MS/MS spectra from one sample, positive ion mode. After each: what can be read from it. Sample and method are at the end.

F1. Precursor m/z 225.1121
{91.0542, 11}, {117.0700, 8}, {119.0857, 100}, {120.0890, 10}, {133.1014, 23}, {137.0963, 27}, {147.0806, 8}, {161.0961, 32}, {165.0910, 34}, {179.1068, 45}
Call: Composition C12H17O4+; not identified further. (p = 1.00). It comes off at 160 s.
Peak assignments: 91.0542: C7H7+ (loss of C5H10O4) | 117.0700: C9H9+ (loss of C3H8O4) | 119.0857: C9H11+ (loss of C3H6O4) | 133.1014: C10H13+ (loss of C2H4O4) | 137.0963: C9H13O+ (loss of C3H4O3) | 147.0806: C10H11O+ (loss of C2H6O3) | 161.0961: C11H13O+ (loss of CH2O2 + H2O) | 165.0910: C10H13O2+ (loss of C2H4O2) | 179.1068: C11H15O2+ (loss of CH2O2)

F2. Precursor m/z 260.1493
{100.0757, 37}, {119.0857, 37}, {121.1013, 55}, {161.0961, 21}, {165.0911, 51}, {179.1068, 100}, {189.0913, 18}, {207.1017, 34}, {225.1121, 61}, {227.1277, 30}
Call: Composition C12H22NO5+; not identified further. (p = 1.00). It comes off at 161 s.
Peak assignments: 119.0857: C9H11+ (loss of C3H11NO5) | 121.1013: C9H13+ (loss of C3H9NO5) | 161.0961: C11H13O+ (loss of CH9NO4) | 165.0911: C10H13O2+ (loss of C2H9NO3) | 179.1068: C11H15O2+ (loss of CH7NO3) | 189.0913: C12H13O2+ (loss of H9NO3) | 207.1017: C12H15O3+ (loss of 2 H2O + NH3) | 225.1121: C12H17O4+ (loss of H2O + NH3)

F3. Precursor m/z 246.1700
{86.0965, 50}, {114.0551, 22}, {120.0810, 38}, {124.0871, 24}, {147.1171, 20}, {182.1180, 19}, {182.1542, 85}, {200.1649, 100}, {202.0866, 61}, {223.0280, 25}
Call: Composition C12H24NO4+; not identified further. (p = 1.00). It comes off at 162 s.
Peak assignments: 86.0965: C5H12N+ (loss of C7H12O4) | 114.0551: C5H8NO2+ (loss of C7H16O2) | 120.0810: C8H10N+ (loss of C4H14O4) | 147.1171: C11H15+ (loss of CH9NO4) | 182.1180: C10H16NO2+ (loss of C2H8O2) | 182.1542: C11H20NO+ (loss of CH2O2 + H2O) | 200.1649: C11H22NO2+ (loss of CH2O2)

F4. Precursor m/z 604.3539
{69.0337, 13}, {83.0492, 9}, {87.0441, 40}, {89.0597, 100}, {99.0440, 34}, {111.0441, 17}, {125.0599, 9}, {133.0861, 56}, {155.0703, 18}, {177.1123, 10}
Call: Likely formula C26H50O14 ([M+NH4]+, ion C26H54NO14+). (p = 0.96). It comes off at 163 s.
Peak assignments: 69.0337: C4H5O+ | 83.0492: C5H7O+ | 87.0441: C4H7O2+ | 89.0597: C4H9O2+ | 99.0440: C5H7O2+ | 111.0441: C6H7O2+ | 125.0599: C7H9O2+ | 133.0861: C6H13O3+ | 155.0703: C8H11O3+ | 177.1123: C8H17O4+

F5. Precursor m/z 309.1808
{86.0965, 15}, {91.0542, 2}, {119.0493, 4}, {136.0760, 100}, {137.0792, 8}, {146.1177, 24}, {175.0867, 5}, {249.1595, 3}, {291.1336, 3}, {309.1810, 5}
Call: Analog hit: H-Tyr-Leu-OH | CC(C)CC(NC(=O)C(N)Cc1ccc(O)cc1)C(=O)O | [M+H]+ | delta +14.0157 | +CH2. Ion C16H25N2O4+, neutral C16H24N2O4. Likely change: one more CH2 (methylated form or homolog). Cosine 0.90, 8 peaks. It comes off at 163 s.
Peak assignments: 86.0965: C5H12N+ | 91.0542: C7H7+ | 119.0493: C8H7O+ (loss of C8H18N2O3) | 136.0760: C8H10NO+ (loss of C8H15NO3) | 146.1177: C7H16NO2+ (loss of C9H9NO2) | 249.1595: C14H21N2O2+ (loss of C2H4O2) | 309.1810: C16H25N2O4+ (precursor)

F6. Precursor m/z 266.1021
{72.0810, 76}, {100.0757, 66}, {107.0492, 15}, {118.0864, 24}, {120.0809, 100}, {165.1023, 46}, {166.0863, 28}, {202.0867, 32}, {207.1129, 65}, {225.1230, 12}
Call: Likely formula C13H15NO5 ([M+H]+, ion C13H16NO5+). (p = 0.81). It comes off at 164 s.
Structure candidates for C13H15NO5 [M+H]+, most likely first: N-succinyl-phenylalanine, O=C(O)CCC(=O)NC(Cc1ccccc1)C(=O)O 0.39 | CC(C(=O)O)C(=O)NC(Cc1ccccc1)C(=O)O 0.27 | something else 0.34
Peak assignments: 72.0810: C4H10N+ (loss of C9H6O5) | 100.0757: C5H10NO+ (loss of C8H6O4) | 107.0492: C7H7O+ (loss of C6H9NO4) | 118.0864: C5H12NO2+ (loss of C8H4O3) | 120.0809: C8H10N+ (loss of C5H6O5) | 166.0863: C9H12NO2+ (loss of C4H4O3) | 202.0867: C12H12NO2+ (loss of CH2O2 + H2O)

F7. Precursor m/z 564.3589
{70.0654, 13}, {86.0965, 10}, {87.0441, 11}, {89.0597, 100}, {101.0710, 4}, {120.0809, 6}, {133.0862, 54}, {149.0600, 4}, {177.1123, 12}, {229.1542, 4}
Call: Composition C24H54NO13+; not identified further. (p = 1.00). It comes off at 165 s.
Peak assignments: 87.0441: C4H7O2+ | 89.0597: C4H9O2+ | 133.0862: C6H13O3+ | 149.0600: C9H9O2+ | 177.1123: C8H17O4+

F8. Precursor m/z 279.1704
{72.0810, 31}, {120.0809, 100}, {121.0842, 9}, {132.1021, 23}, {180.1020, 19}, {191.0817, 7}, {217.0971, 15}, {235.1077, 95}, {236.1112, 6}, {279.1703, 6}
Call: Composition C15H23N2O3+; not identified further. Class: Carboxylic acids and derivatives. (p = 1.00). It comes off at 166 s.
Peak assignments: 72.0810: C4H10N+ | 120.0809: C8H10N+ (loss of C7H13NO3) | 132.1021: C6H14NO2+ (loss of C9H9NO) | 180.1020: C10H14NO2+ (loss of C5H9NO) | 191.0817: C10H11N2O2+ (loss of C5H12O) | 217.0971: C12H13N2O2+ (loss of C3H10O) | 235.1077: C12H15N2O3+ (loss of C3H8) | 279.1703: C15H23N2O3+ (precursor)

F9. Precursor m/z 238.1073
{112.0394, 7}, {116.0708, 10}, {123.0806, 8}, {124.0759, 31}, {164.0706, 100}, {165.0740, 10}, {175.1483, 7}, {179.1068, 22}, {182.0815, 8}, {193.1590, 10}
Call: Likely formula C12H15NO4 ([M+H]+, ion C12H16NO4+). (p = 0.96). It comes off at 166 s.
Peak assignments: 112.0394: C5H6NO2+ (loss of C7H10O2) | 116.0708: C5H10NO2+ (loss of C7H6O2) | 123.0806: C8H11O+ (loss of C4H5NO3) | 124.0759: C7H10NO+ (loss of C5H6O3) | 164.0706: C9H10NO2+ (loss of C3H6O2) | 179.1068: C11H15O2+ (loss of CHNO2) | 182.0815: C9H12NO3+ (loss of C3H4O)

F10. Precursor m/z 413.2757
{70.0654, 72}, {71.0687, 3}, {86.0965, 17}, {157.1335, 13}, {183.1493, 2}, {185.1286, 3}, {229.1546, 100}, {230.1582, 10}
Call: Likely formula C20H36N4O5 ([M+H]+, ion C20H37N4O5+). (p = 0.99). It comes off at 166 s.
Peak assignments: 70.0654: C4H8N+ | 86.0965: C5H12N+ | 157.1335: C8H17N2O+ | 229.1546: C11H21N2O3+ (loss of C9H16N2O2)

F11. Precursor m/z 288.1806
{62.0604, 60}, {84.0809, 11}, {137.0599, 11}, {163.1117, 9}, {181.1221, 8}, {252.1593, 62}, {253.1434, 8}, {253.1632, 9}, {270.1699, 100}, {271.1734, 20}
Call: Likely formula C14H25NO5 ([M+H]+, ion C14H26NO5+). (p = 0.93). It comes off at 167 s.
Structure candidates for C14H25NO5 [M+H]+, most likely first: O=C(O)CCCCCCCC(=O)CCC(=O)NCCO 0.31 | something else 0.69
Peak assignments: 62.0604: C2H8NO+ | 84.0809: C5H10N+ | 137.0599: C8H9O2+ (loss of C6H17NO3) | 163.1117: C11H15O+ (loss of C3H11NO4) | 181.1221: C11H17O2+ (loss of C3H9NO3) | 252.1593: C14H22NO3+ (loss of 2 H2O) | 253.1434: C14H21O4+ (loss of H2O + NH3) | 270.1699: C14H24NO4+ (loss of H2O)

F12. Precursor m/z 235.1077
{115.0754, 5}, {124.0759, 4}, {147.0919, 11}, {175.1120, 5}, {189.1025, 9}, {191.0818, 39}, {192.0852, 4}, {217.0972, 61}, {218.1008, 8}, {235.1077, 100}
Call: Composition C12H15N2O3+; not identified further. (p = 1.00). It comes off at 167 s.
Peak assignments: 115.0754: C6H11O2+ (loss of C6H4N2O) | 124.0759: C7H10NO+ (loss of C5H5NO2) | 147.0919: C9H11N2+ (loss of C3H4O3) | 189.1025: C11H13N2O+ (loss of CH2O2) | 191.0818: C10H11N2O2+ (loss of C2H4O) | 217.0972: C12H13N2O2+ (loss of H2O) | 235.1077: C12H15N2O3+ (precursor)

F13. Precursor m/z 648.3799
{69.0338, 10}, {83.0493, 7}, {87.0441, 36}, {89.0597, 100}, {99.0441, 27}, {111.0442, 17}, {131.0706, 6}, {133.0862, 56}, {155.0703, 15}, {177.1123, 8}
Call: Likely formula C28H54O15 ([M+NH4]+, ion C28H58NO15+). (p = 0.95). It comes off at 167 s.
Structure candidates for C28H54O15 [M+NH4]+, most likely first: OCCOCCOCCOCCOCCOCCOC1COC2C(OCCOCCOCCOCCOCCO)COC12 (in silico) 0.14 | something else 0.86
Peak assignments: 69.0338: C4H5O+ | 83.0493: C5H7O+ | 87.0441: C4H7O2+ | 89.0597: C4H9O2+ | 99.0441: C5H7O2+ | 111.0442: C6H7O2+ | 131.0706: C6H11O3+ | 133.0862: C6H13O3+ | 155.0703: C8H11O3+ | 177.1123: C8H17O4+

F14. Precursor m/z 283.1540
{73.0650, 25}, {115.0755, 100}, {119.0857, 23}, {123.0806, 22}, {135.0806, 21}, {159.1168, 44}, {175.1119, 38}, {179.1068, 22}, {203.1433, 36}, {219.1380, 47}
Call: Composition C15H23O5+; not identified further. (p = 1.00). It comes off at 168 s.
Peak assignments: 73.0650: C4H9O+ | 115.0755: C6H11O2+ (loss of C9H12O3) | 119.0857: C9H11+ (loss of C6H12O5) | 123.0806: C8H11O+ (loss of C7H12O4) | 135.0806: C9H11O+ (loss of C6H12O4) | 159.1168: C12H15+ (loss of C3H8O5) | 175.1119: C12H15O+ (loss of C3H8O4) | 179.1068: C11H15O2+ (loss of C4H8O3) | 203.1433: C14H19O+ (loss of CH4O4) | 219.1380: C14H19O2+ (loss of CH2O2 + H2O)

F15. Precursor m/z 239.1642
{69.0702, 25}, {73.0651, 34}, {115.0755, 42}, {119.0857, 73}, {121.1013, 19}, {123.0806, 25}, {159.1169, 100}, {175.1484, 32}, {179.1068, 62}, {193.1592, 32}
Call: Composition C14H23O3+; not identified further. (p = 0.99). It comes off at 168 s.
Peak assignments: 69.0702: C5H9+ (loss of C9H14O3) | 73.0651: C4H9O+ (loss of C10H14O2) | 115.0755: C6H11O2+ (loss of C8H12O) | 119.0857: C9H11+ (loss of C5H12O3) | 121.1013: C9H13+ (loss of C5H10O3) | 123.0806: C8H11O+ (loss of C6H12O2) | 159.1169: C12H15+ (loss of C2H8O3) | 175.1484: C13H19+ (loss of CH2O2 + H2O) | 179.1068: C11H15O2+ (loss of C3H8O) | 193.1592: C13H21O+ (loss of CH2O2)

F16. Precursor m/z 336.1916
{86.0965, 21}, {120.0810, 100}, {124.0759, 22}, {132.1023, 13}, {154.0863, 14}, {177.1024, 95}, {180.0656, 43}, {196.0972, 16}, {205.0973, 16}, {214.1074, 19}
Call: Likely formula C17H25N3O4 ([M+H]+, ion C17H26N3O4+). (p = 0.96). It comes off at 168 s.
Structure candidates for C17H25N3O4 [M+H]+, most likely first: Gly-Phe-Ile, CCC(C)C(NC(=O)C(Cc1ccccc1)NC(=O)CN)C(=O)O 0.14 | Gly-Phe-Leu, CC(C)CC(NC(=O)C(Cc1ccccc1)NC(=O)CN)C(=O)O 0.13 | Phe-Gly-Leu, CC(C)CC(NC(=O)CNC(=O)C(N)Cc1ccccc1)C(=O)O 0.04 | Phe-Gly-Ile, CCC(C)C(NC(=O)CNC(=O)C(N)Cc1ccccc1)C(=O)O 0.03 | something else 0.66
Peak assignments: 86.0965: C5H12N+ | 120.0810: C8H10N+ | 124.0759: C7H10NO+ | 132.1023: C6H14NO2+ | 154.0863: C8H12NO2+ (loss of C9H14N2O2) | 177.1024: C10H13N2O+ (loss of C7H13NO3) | 180.0656: C9H10NO3+ (loss of C8H16N2O) | 196.0972: C10H14NO3+ (loss of C7H12N2O) | 205.0973: C11H13N2O2+ (loss of C6H13NO2) | 214.1074: C10H16NO4+ (loss of C7H10N2)

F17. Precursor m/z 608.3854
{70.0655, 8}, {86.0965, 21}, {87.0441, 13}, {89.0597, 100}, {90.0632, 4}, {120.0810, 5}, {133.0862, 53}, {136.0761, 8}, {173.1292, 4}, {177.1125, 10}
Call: Composition C26H58NO14+; not identified further. (p = 0.99). It comes off at 169 s.
Peak assignments: 87.0441: C4H7O2+ | 89.0597: C4H9O2+ | 133.0862: C6H13O3+ | 177.1125: C8H17O4+

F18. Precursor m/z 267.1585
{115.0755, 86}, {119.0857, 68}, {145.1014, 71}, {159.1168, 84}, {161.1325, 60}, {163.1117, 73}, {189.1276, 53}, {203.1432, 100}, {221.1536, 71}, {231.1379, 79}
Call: Composition C15H23O4+; not identified further. (p = 1.00). It comes off at 169 s.
Peak assignments: 115.0755: C6H11O2+ (loss of C9H12O2) | 119.0857: C9H11+ (loss of C6H12O4) | 145.1014: C11H13+ (loss of C4H10O4) | 159.1168: C12H15+ (loss of C3H8O4) | 161.1325: C12H17+ (loss of C3H6O4) | 163.1117: C11H15O+ (loss of C4H8O3) | 189.1276: C13H17O+ (loss of C2H6O3) | 203.1432: C14H19O+ (loss of CH2O2 + H2O) | 221.1536: C14H21O2+ (loss of CH2O2) | 231.1379: C15H19O2+ (loss of 2 H2O)

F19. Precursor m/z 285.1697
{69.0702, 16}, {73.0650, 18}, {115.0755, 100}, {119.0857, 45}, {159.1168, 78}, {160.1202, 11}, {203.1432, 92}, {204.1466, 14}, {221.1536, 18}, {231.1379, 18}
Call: Composition C15H25O5+; not identified further. (p = 0.99). It comes off at 169 s.
Peak assignments: 69.0702: C5H9+ | 73.0650: C4H9O+ | 115.0755: C6H11O2+ (loss of C9H14O3) | 119.0857: C9H11+ (loss of C6H14O5) | 159.1168: C12H15+ (loss of C3H10O5) | 203.1432: C14H19O+ (loss of CH6O4) | 221.1536: C14H21O2+ (loss of CH2O2 + H2O) | 231.1379: C15H19O2+ (loss of 3 H2O)

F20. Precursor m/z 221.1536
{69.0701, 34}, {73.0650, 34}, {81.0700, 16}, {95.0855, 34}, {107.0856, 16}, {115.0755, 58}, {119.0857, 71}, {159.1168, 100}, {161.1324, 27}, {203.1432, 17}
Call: Composition C14H21O2+; not identified further. (p = 1.00) Co-elutes with F18, which gives this ion as a fragment: possibly formed in the source. It comes off at 170 s.
Peak assignments: 69.0701: C5H9+ (loss of C9H12O2) | 73.0650: C4H9O+ (loss of C10H12O) | 81.0700: C6H9+ (loss of C8H12O2) | 95.0855: C7H11+ (loss of C7H10O2) | 107.0856: C8H11+ (loss of C6H10O2) | 115.0755: C6H11O2+ (loss of C8H10) | 119.0857: C9H11+ (loss of C5H10O2) | 159.1168: C12H15+ (loss of C2H6O2) | 161.1324: C12H17+ (loss of C2H4O2) | 203.1432: C14H19O+ (loss of H2O)

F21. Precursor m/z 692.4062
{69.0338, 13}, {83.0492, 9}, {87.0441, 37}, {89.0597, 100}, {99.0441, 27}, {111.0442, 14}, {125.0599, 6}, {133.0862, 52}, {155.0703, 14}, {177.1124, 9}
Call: Likely formula C30H58O16 ([M+NH4]+, ion C30H62NO16+). (p = 0.96). It comes off at 170 s.
Peak assignments: 69.0338: C4H5O+ | 83.0492: C5H7O+ | 87.0441: C4H7O2+ | 89.0597: C4H9O2+ | 99.0441: C5H7O2+ | 111.0442: C6H7O2+ | 125.0599: C7H9O2+ | 133.0862: C6H13O3+ | 155.0703: C8H11O3+ | 177.1124: C8H17O4+

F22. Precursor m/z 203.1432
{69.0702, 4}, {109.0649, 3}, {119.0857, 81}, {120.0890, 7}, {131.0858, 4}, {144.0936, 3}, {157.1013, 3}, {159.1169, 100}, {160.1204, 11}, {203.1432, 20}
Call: Composition C14H19O+; not identified further. (p = 0.99). It comes off at 170 s.
Peak assignments: 119.0857: C9H11+ (loss of C5H8O) | 159.1169: C12H15+ (loss of C2H4O) | 203.1432: C14H19O+ (precursor)

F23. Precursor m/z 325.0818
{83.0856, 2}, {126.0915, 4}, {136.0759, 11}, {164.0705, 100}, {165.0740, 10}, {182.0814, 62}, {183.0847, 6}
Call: No confident match or formula. It comes off at 174 s.

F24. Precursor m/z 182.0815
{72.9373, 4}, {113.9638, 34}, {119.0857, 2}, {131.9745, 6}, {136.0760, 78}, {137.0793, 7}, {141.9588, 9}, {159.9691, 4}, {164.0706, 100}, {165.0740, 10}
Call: Likely formula C9H11NO3 ([M+H]+, ion C9H12NO3+). (p = 0.90). It comes off at 174 s.
Peak assignments: 136.0760: C8H10NO+ (loss of CH2O2) | 164.0706: C9H10NO2+ (loss of H2O)

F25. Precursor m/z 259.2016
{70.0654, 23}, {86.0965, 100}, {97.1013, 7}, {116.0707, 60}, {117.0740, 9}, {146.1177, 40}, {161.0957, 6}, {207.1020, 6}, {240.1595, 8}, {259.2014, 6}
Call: Likely formula C13H26N2O3 ([M+H]+, ion C13H27N2O3+). (p = 0.95). It comes off at 175 s.
Structure candidates for C13H26N2O3 [M+H]+, most likely first: Leu-leu-ome, COC(=O)C(CC(C)C)NC(=O)C(N)CC(C)C 0.12 | something else 0.88
Peak assignments: 70.0654: C4H8N+ (loss of C9H19NO3) | 86.0965: C5H12N+ (loss of C8H15NO3) | 97.1013: C7H13+ (loss of C6H14N2O3) | 116.0707: C5H10NO2+ (loss of C8H17NO) | 146.1177: C7H16NO2+ (loss of C6H11NO) | 259.2014: C13H27N2O3+ (precursor)

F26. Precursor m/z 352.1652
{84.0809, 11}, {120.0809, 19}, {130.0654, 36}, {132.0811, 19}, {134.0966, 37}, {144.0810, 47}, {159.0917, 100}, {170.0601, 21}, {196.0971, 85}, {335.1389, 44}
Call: [M+H]+ of C20H21N3O3. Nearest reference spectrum Trp-Phe, NC(Cc1c[nH]c2ccccc12)C(=O)NC(Cc1ccccc1)C(=O)O; the fit is partial, so an isomer is as likely. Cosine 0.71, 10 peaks. It comes off at 178 s.
Peak assignments: 120.0809: C8H10N+ | 130.0654: C9H8N+ | 132.0811: C9H10N+ | 144.0810: C10H10N+ | 159.0917: C10H11N2+ (loss of C10H11NO3) | 170.0601: C11H8NO+ (loss of C9H14N2O2) | 335.1389: C20H19N2O3+ (loss of NH3)

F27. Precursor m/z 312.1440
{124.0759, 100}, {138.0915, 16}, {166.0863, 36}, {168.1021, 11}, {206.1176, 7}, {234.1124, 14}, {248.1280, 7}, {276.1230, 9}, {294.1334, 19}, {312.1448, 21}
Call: Composition C15H22NO6+; not identified further. (p = 0.99). It comes off at 180 s.
Peak assignments: 124.0759: C7H10NO+ (loss of C8H12O5) | 138.0915: C8H12NO+ (loss of C7H10O5) | 166.0863: C9H12NO2+ (loss of C6H10O4) | 168.1021: C9H14NO2+ (loss of C6H8O4) | 206.1176: C12H16NO2+ (loss of C3H6O4) | 234.1124: C13H16NO3+ (loss of C2H6O3) | 248.1280: C14H18NO3+ (loss of CH2O2 + H2O) | 276.1230: C15H18NO4+ (loss of 2 H2O) | 294.1334: C15H20NO5+ (loss of H2O) | 312.1448: C15H22NO6+ (precursor)

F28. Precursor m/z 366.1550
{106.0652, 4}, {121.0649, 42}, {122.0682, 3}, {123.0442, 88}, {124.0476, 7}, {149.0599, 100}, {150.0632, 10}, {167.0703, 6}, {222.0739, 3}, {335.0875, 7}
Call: Likely formula C18H20O7 ([M+NH4]+, ion C18H24NO7+). (p = 0.93). It comes off at 181 s.
Peak assignments: 121.0649: C8H9O+ | 123.0442: C7H7O2+ | 149.0599: C9H9O2+ | 167.0703: C9H11O3+ (loss of C9H13NO4)

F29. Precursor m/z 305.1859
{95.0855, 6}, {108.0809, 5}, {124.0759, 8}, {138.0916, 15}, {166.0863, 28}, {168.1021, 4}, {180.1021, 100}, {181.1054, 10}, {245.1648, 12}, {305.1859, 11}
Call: Composition C17H25N2O3+; not identified further. (p = 0.98). It comes off at 182 s.
Peak assignments: 95.0855: C7H11+ | 108.0809: C7H10N+ (loss of C10H15NO3) | 124.0759: C7H10NO+ (loss of C10H15NO2) | 138.0916: C8H12NO+ (loss of C9H13NO2) | 166.0863: C9H12NO2+ (loss of C8H13NO) | 180.1021: C10H14NO2+ (loss of C7H11NO) | 245.1648: C15H21N2O+ (loss of C2H4O2) | 305.1859: C17H25N2O3+ (precursor)

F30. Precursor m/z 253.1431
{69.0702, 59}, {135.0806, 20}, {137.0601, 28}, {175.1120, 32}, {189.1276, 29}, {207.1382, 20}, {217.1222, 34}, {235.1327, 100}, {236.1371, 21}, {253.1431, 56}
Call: Likely formula C14H20O4 ([M+H]+, ion C14H21O4+). (p = 0.92). It comes off at 184 s.
Peak assignments: 69.0702: C5H9+ (loss of C9H12O4) | 135.0806: C9H11O+ (loss of C5H10O3) | 137.0601: C8H9O2+ (loss of C6H12O2) | 175.1120: C12H15O+ (loss of C2H6O3) | 189.1276: C13H17O+ (loss of CH2O2 + H2O) | 207.1382: C13H19O2+ (loss of CH2O2) | 217.1222: C14H17O2+ (loss of 2 H2O) | 235.1327: C14H19O3+ (loss of H2O) | 253.1431: C14H21O4+ (precursor)

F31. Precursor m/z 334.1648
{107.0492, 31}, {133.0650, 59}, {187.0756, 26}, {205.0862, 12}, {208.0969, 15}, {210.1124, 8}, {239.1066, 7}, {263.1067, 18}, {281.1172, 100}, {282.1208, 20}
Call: Likely formula C18H20O5 ([M+NH4]+, ion C18H24NO5+). (p = 0.94). It comes off at 184 s.
Peak assignments: 107.0492: C7H7O+ | 133.0650: C9H9O+ | 187.0756: C12H11O2+ (loss of C6H13NO3) | 205.0862: C12H13O3+ (loss of C6H11NO2) | 208.0969: C11H14NO3+ (loss of C7H10O2) | 210.1124: C11H16NO3+ (loss of C7H8O2) | 239.1066: C16H15O2+ (loss of C2H9NO3) | 263.1067: C18H15O2+ (loss of H9NO3) | 281.1172: C18H17O3+ (loss of 2 H2O + NH3)

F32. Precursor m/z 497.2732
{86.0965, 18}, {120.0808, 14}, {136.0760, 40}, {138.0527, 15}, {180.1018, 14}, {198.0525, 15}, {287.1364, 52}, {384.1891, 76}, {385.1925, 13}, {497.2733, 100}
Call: Likely formula C25H38N4O5 ([M+Na]+, ion C25H38N4NaO5+). (p = 0.95). It comes off at 185 s.
Structure candidates for C25H38N4O5 [M+Na]+, most likely first: CCC(C)C(NC(=O)C1CCCN1C(=O)C(Cc1ccccc1)NC(=O)C(N)C(C)C)C(=O)O (in silico) 0.07 | CC(C)CC(NC(=O)C1CCCN1C(=O)C(Cc1ccccc1)NC(=O)C(N)C(C)C)C(=O)O (in silico) 0.06 | something else 0.87
Peak assignments: 86.0965: C5H12N+ | 120.0808: C8H10N+ | 136.0760: C8H10NO+ | 138.0527: C5H9NNaO2+ | 180.1018: C10H14NO2+ | 198.0525: C10H9NNaO2+ | 287.1364: C14H20N2NaO3+ | 384.1891: C19H27N3NaO4+ (loss of C6H11NO) | 497.2733: C25H38N4NaO5+ (precursor)

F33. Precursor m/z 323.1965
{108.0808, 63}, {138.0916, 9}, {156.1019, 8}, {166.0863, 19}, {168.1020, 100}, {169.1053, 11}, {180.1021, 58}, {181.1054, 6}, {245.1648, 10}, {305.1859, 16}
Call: Best ion formula, uncertain: C17H27N2O4+. (p = 0.64). It comes off at 185 s.
Peak assignments: 108.0808: C7H10N+ | 138.0916: C8H12NO+ (loss of C9H15NO3) | 156.1019: C8H14NO2+ (loss of C9H13NO2) | 166.0863: C9H12NO2+ (loss of C8H15NO2) | 168.1020: C9H14NO2+ (loss of C8H13NO2) | 180.1021: C10H14NO2+ (loss of C7H13NO2) | 245.1648: C15H21N2O+ (loss of C2H6O3) | 305.1859: C17H25N2O3+ (loss of H2O)

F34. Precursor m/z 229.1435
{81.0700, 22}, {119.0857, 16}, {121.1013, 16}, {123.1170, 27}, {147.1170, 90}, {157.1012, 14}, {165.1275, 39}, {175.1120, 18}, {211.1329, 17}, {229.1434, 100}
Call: Tentative: FA 12:2;O2 (C12H20O4, [M+H]+). It comes off at 186 s.
Peak assignments: 81.0700: C6H9+ (loss of C6H12O4) | 119.0857: C9H11+ (loss of C3H10O4) | 121.1013: C9H13+ (loss of C3H8O4) | 123.1170: C9H15+ (loss of C3H6O4) | 147.1170: C11H15+ (loss of CH6O4) | 157.1012: C12H13+ (loss of H8O4) | 165.1275: C11H17O+ (loss of CH2O2 + H2O) | 175.1120: C12H15O+ (loss of 3 H2O) | 229.1434: C12H21O4+ (precursor)

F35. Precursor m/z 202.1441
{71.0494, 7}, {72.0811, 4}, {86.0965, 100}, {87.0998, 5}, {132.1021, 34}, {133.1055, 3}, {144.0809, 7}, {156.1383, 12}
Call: Likely formula C10H19NO3 ([M+H]+, ion C10H20NO3+). Class: Carboxylic acids and derivatives. (p = 0.99). It comes off at 187 s.
Peak assignments: 71.0494: C4H7O+ (loss of C6H13NO2) | 86.0965: C5H12N+ (loss of C5H8O3) | 132.1021: C6H14NO2+ (loss of C4H6O) | 156.1383: C9H18NO+ (loss of CH2O2)

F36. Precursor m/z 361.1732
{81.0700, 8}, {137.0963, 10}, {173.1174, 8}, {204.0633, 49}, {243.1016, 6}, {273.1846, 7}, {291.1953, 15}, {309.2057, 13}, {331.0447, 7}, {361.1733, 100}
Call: Composition C17H26N2NaO5+; not identified further. Another ion of the same compound would help confirm this. (p = 0.94). It comes off at 187 s.
Peak assignments: 81.0700: C6H9+ | 137.0963: C9H13O+ | 173.1174: C9H17O3+ (loss of C8H9N2NaO2) | 204.0633: C9H11NNaO3+ (loss of C8H15NO2) | 243.1016: C15H15O3+ (loss of C2H11N2NaO2) | 361.1733: C17H26N2NaO5+ (precursor)

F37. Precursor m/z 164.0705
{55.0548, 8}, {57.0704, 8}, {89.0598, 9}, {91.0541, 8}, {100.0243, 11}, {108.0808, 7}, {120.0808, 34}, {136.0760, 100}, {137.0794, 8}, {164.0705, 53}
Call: Composition C9H10NO2+; not identified further. (p = 0.95). It comes off at 189 s.
Peak assignments: 55.0548: C4H7+ (loss of C5H3NO2) | 91.0541: C7H7+ (loss of C2H3NO2) | 108.0808: C7H10N+ (loss of C2O2) | 120.0808: C8H10N+ (loss of CO2) | 136.0760: C8H10NO+ (loss of CO) | 164.0705: C9H10NO2+ (precursor)

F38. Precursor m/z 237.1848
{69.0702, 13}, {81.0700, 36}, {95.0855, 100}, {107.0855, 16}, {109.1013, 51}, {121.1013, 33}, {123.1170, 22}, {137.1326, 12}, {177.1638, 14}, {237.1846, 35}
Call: Likely formula C15H24O2 ([M+H]+, ion C15H25O2+). (p = 0.86). It comes off at 191 s.
Peak assignments: 69.0702: C5H9+ (loss of C10H16O2) | 81.0700: C6H9+ (loss of C9H16O2) | 95.0855: C7H11+ (loss of C8H14O2) | 107.0855: C8H11+ (loss of C7H14O2) | 109.1013: C8H13+ (loss of C7H12O2) | 121.1013: C9H13+ (loss of C6H12O2) | 123.1170: C9H15+ (loss of C6H10O2) | 137.1326: C10H17+ (loss of C5H8O2) | 177.1638: C13H21+ (loss of C2H4O2) | 237.1846: C15H25O2+ (precursor)

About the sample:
Species: Homo sapiens
Instrument: Q Exactive
Preparation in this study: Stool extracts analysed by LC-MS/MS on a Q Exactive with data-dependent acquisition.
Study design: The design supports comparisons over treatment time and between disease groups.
Material: feces
Clinical group: Crohn's disease
Time: week 2
Dataset: Untargeted Metabolomics Samples UCSD
